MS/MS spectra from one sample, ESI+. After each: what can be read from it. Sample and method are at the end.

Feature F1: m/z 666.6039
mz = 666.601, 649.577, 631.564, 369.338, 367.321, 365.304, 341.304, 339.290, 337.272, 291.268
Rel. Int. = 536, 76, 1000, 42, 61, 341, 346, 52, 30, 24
Fragments are those of a diacylglycerol. Mass fits DG 18:0_20:2, C41H76O5, as [M+NH4]+. tR 515 s.
Peaks: 339.290: C21H39O3+ | 341.304: C21H41O3+ | 365.304: C23H41O3+ | 367.321: C23H43O3+ | 369.338: C23H45O3+ | 631.564: C41H75O4+ (loss of H2O + NH3) | 649.577: C41H77O5+ (loss of NH3) | 666.601: precursor

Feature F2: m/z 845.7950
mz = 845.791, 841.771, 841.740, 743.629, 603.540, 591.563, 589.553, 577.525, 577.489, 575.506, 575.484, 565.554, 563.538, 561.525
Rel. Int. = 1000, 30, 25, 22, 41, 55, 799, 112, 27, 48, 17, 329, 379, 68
Tentative composition C55H105O5+. tR 661 s.
Peaks: 561.525: C37H69O3+ | 563.538: C37H71O3+ | 565.554: C37H73O3+ | 575.506: C37H67O4+ | 589.553: C39H73O3+ | 845.791: precursor

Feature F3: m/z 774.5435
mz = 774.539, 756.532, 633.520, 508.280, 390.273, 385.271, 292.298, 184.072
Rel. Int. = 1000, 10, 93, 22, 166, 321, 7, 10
Composition C45H77NO7P+; not identified further. Likely class: Glycerophospholipids. (p = 1.00). tR 401 s.
Peaks: 508.280: C27H43NO6P+ | 774.539: precursor

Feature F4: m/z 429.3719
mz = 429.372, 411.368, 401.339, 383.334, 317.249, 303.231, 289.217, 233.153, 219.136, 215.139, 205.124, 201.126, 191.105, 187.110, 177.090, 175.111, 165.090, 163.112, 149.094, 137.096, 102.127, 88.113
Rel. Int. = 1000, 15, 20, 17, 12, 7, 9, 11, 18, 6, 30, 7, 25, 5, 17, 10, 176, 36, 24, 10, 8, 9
Composition C29H49O2+; not identified further. (p = 0.99). tR 706 s.
Peaks: 137.096: C9H13O+ | 163.112: C11H15O+ | 165.090: C10H13O2+ | 175.111: C12H15O+ | 177.090: C11H13O2+ | 191.105: C12H15O2+ | 233.153: C15H21O2+ (loss of C14H28) | 289.217: C19H29O2+ (loss of C10H20) | 303.231: C20H31O2+ (loss of C9H18) | 317.249: C21H33O2+ (loss of C8H16) | 401.339: C27H45O2+ (loss of C2H4) | 429.372: precursor
Possible structures (probability): Cc1c(C)c2c(c(C)c1O)C=CC(C)(CCCC(C)CCCC(C)CCCC(C)C)O2 as [M+H]+ 0.12 | Tocopherylquinone, CC1=C(C)C(=O)C(CCC(C)(O)CCCC(C)CCCC(C)CCCC(C)C)=C(C)C1=O as [M+H-H2O]+ 0.09 | Cc1c(C)c2c(c(C)c1O)CCC(C)(CCCC(C)CCCC(C)CCCC(C)(C)O)O2 as [M+H-H2O]+ 0.04 | 13-hydroxy-alpha-tocopherol, Cc1c(C)c2c(c(C)c1O)CCC(C)(CCCC(C)CCCC(C)CCCC(C)CO)O2 as [M+H-H2O]+ 0.03 | not listed 0.72

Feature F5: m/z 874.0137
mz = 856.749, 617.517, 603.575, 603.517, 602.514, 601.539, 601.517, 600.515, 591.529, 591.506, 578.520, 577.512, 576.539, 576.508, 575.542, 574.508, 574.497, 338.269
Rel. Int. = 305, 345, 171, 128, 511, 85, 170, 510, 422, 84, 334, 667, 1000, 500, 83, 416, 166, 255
No confident match or formula. tR 640 s.

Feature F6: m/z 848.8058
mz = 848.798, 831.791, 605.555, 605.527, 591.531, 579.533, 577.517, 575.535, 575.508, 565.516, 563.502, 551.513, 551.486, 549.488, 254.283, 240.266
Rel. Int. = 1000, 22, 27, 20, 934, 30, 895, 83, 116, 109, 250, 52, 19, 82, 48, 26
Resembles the [M+NH4]+ spectrum of TG O-50:2 (m/z 834.7909); the precursor differs by +CH2. (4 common, 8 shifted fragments) That gives C54H102O5 ([M+NH4]+). The scaffold is a hypothesis. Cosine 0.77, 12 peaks. tR 663 s.
Peaks: 254.283: C17H36N+ | 549.488: C35H65O4+ | 563.502: C36H67O4+ | 565.516: C36H69O4+ | 848.798: precursor

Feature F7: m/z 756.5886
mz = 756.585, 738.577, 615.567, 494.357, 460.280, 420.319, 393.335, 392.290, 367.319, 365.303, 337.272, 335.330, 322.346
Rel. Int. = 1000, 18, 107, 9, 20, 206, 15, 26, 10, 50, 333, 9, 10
Composition C43H83NO7P+; not identified further. Likely class: Glycerophospholipids. (p = 1.00). tR 468 s.
Peaks: 337.272: C21H37O3+ | 365.303: C23H41O3+ | 392.290: C20H43NO4P+ | 393.335: C25H45O3+ | 460.280: C23H43NO6P+ | 738.577: C43H81NO6P+ (loss of H2O) | 756.585: precursor

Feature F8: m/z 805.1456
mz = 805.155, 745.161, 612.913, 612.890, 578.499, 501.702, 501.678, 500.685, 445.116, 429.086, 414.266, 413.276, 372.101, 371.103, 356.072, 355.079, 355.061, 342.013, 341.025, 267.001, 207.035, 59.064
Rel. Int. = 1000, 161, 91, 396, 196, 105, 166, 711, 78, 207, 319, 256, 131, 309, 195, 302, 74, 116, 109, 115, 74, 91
No confident match or formula. tR 575 s.

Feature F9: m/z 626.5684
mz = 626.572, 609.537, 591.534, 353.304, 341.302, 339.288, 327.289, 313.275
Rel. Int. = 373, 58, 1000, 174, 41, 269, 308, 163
Fragments are those of a diacylglycerol. Mass fits DG 35:1, C38H72O5, as [M+NH4]+. tR 493 s.
Peaks: 313.275: C19H37O3+ | 327.289: C20H39O3+ | 339.288: C21H39O3+ | 353.304: C22H41O3+ | 591.534: C38H71O4+ (loss of H2O + NH3) | 626.572: precursor

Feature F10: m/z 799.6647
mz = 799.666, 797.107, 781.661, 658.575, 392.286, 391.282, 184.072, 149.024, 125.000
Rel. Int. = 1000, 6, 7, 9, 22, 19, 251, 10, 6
sphingomyelin; SM 41:2;O2; C46H91N2O6P; [M+H]+. tR 447 s.
Peaks: 184.072: C5H15NO4P+ | 799.666: precursor

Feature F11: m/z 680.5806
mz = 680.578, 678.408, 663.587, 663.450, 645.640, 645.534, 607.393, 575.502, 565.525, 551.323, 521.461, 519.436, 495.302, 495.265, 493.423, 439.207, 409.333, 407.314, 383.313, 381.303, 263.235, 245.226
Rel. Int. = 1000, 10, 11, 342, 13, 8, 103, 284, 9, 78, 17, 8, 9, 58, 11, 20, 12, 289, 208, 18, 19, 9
triacylglycerol; TG 38:2; C41H74O6; [M+NH4]+. tR 515 s.
Peaks: 263.235: C18H31O+ | 383.313: C23H43O4+ | 407.314: C25H43O4+ | 575.502: C37H67O4+ (loss of C4H11NO2) | 680.578: precursor

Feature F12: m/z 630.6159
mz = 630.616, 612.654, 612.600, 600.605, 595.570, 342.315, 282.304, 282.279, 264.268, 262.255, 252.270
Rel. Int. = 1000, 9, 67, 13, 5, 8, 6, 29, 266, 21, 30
Composition C42H80NO2+; not identified further. Likely class: Sphingolipids. (p = 1.00). tR 512 s.
Peaks: 252.270: C17H34N+ | 264.268: C18H34N+ | 282.279: C18H36NO+ | 600.605: C41H78NO+ (loss of CH2O) | 630.616: precursor

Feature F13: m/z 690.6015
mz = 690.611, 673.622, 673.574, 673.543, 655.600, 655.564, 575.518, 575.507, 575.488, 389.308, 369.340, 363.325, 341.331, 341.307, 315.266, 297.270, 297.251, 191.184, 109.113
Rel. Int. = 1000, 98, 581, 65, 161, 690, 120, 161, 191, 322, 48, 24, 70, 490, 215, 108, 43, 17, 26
Level 4: C43H80NO5+. tR 511 s.
Peaks: 575.488: C36H65NO4+• | 575.507: C40H65NO+• | 575.518: C41H67O+ (loss of C2H13NO4) | 655.564: C43H75O4+ (loss of H2O + NH3) | 673.574: C43H77O5+ (loss of NH3)

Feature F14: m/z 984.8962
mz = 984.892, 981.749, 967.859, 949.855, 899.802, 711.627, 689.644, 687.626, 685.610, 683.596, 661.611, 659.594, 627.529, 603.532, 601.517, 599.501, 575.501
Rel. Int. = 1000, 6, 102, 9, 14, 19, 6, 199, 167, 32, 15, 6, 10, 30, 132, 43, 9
Composition C63H118NO6+; not identified further. Likely class: Glycerolipids. (p = 1.00). tR 669 s.
Peaks: 575.501: C37H67O4+ | 599.501: C39H67O4+ | 601.517: C39H69O4+ | 603.532: C39H71O4+ | 661.611: C43H81O4+ | 683.596: C45H79O4+ | 685.610: C45H81O4+ | 687.626: C45H83O4+ | 711.627: C47H83O4+ | 899.802: C58H107O6+ (loss of C5H11N) | 949.855: C63H113O5+ (loss of H2O + NH3) | 984.892: precursor

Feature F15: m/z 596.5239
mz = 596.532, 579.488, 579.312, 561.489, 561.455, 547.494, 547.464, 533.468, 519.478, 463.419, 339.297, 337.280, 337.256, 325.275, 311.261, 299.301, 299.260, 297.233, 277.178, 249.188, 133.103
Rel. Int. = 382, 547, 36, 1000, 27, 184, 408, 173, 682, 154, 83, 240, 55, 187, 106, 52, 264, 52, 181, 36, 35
Ion C36H70NO5+, likely [M+NH4]+ of C36H66O5; structure open. Likely class: Glycerolipids. (p = 0.97). tR 438 s.
Peaks: 299.260: C18H35O3+ | 311.261: C22H33N+• | 325.275: C20H37O3+ | 463.419: C33H53N+• | 519.478: C34H63O3+ (loss of C2H7NO2) | 547.494: C35H65NO3+• | 561.489: C36H65O4+ (loss of H2O + NH3)

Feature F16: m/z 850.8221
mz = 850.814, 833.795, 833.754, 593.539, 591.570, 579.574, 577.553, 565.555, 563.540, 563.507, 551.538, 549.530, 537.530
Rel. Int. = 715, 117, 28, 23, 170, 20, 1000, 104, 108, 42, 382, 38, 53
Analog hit: TG 51:1 | [M+NH4]+ | delta -13.9793 | +H2 -O. 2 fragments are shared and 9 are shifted. Likely C54H104O5, observed as [M+NH4]+. The link is tentative. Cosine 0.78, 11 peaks. tR 666 s.
Peaks: 551.538: C36H71O3+ | 563.540: C37H71O3+ | 565.555: C37H73O3+ | 577.553: C38H73O3+ | 579.574: C38H75O3+ | 591.570: C39H75O3+ | 850.814: precursor

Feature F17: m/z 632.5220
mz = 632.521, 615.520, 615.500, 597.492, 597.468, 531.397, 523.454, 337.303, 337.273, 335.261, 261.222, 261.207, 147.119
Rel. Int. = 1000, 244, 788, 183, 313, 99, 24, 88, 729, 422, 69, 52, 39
Composition C39H70NO5+; not identified further. Likely class: Glycerolipids. (p = 1.00). tR 418 s.
Peaks: 261.207: C14H29O4+ | 261.222: C18H29O+ | 335.261: C24H33N+• | 337.273: C21H37O3+ | 615.500: C39H67O5+ (loss of NH3) | 615.520: C39H69NO4+• | 632.521: precursor

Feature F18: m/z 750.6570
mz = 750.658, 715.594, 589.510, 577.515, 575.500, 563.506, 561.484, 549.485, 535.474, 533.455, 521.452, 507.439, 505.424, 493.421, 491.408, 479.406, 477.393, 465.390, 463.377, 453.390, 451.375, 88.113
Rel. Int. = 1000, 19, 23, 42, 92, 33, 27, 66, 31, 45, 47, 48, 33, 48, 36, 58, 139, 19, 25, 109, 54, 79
Composition C46H88NO6+; not identified further. (p = 0.97). tR 569 s.
Peaks: 451.375: C28H51O4+ | 463.377: C29H51O4+ | 477.393: C30H53O4+ | 479.406: C30H55O4+ | 491.408: C31H55O4+ | 505.424: C32H57O4+ | 507.439: C32H59O4+ | 533.455: C34H61O4+ | 535.474: C34H63O4+ | 549.485: C35H65O4+ | 561.484: C36H65O4+ (loss of C10H23NO2) | 563.506: C36H67O4+ (loss of C10H21NO2) | 575.500: C37H67O4+ (loss of C9H21NO2) | 750.658: precursor

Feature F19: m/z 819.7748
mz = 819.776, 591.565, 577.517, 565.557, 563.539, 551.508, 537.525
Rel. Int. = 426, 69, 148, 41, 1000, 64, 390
Ion C53H103O5+, likely [M+H]+ of C53H102O5; structure open. Likely class: Glycerolipids. (p = 0.98). tR 658 s.
Peaks: 537.525: C35H69O3+ | 563.539: C37H71O3+ | 565.557: C37H73O3+ | 577.517: C37H69O4+ | 819.776: precursor

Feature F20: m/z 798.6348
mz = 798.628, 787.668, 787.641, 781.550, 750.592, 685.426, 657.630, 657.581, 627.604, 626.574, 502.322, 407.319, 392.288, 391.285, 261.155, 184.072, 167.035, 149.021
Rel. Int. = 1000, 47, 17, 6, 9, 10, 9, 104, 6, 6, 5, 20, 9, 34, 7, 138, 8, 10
Lipid: PC O-38:3 (C46H88NO7P, [M+H]+). tR 460 s.
Peaks: 184.072: C9H12O4+• | 391.285: C24H39O4+ | 407.319: C28H41NO+• | 627.604: C43H79O2+ (loss of C3H10NO5P) | 657.581: C43H77O4+ (loss of C3H12NO3P) | 657.630: C41H86O3P+ (loss of C5H3NO4) | 798.628: precursor

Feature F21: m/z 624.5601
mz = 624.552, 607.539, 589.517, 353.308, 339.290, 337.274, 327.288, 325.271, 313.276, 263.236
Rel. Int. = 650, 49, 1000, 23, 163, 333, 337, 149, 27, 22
Ion C38H74NO5+, likely [M+NH4]+ of C38H70O5; structure open. Likely class: Glycerolipids. (p = 0.97). tR 472 s.
Peaks: 327.288: C20H39O3+ | 337.274: C21H37O3+ | 339.290: C21H39O3+ | 589.517: C38H69O4+ (loss of H2O + NH3) | 624.552: precursor

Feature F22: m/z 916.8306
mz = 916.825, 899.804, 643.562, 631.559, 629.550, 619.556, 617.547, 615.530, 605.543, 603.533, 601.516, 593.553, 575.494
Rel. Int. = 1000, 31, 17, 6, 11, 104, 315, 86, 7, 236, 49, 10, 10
The ion is best explained as C58H110NO6+. tR 649 s.
Peaks: 601.516: C39H69O4+ | 603.533: C39H71O4+ | 615.530: C40H71O4+ | 617.547: C40H73O4+ | 619.556: C39H73NO4+• | 643.562: C42H75O4+ | 899.804: C58H107O6+ (loss of NH3) | 916.825: precursor

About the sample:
Organism: Homo sapiens
Study design: Obese subfertile women underwent a very low energy diet with liquid meal replacement or standard dietary counseling and education. Plasma was profiled before and after the intervention to assess metabolic effects of weight reduction.
Sample metadata: material: plasma
Title: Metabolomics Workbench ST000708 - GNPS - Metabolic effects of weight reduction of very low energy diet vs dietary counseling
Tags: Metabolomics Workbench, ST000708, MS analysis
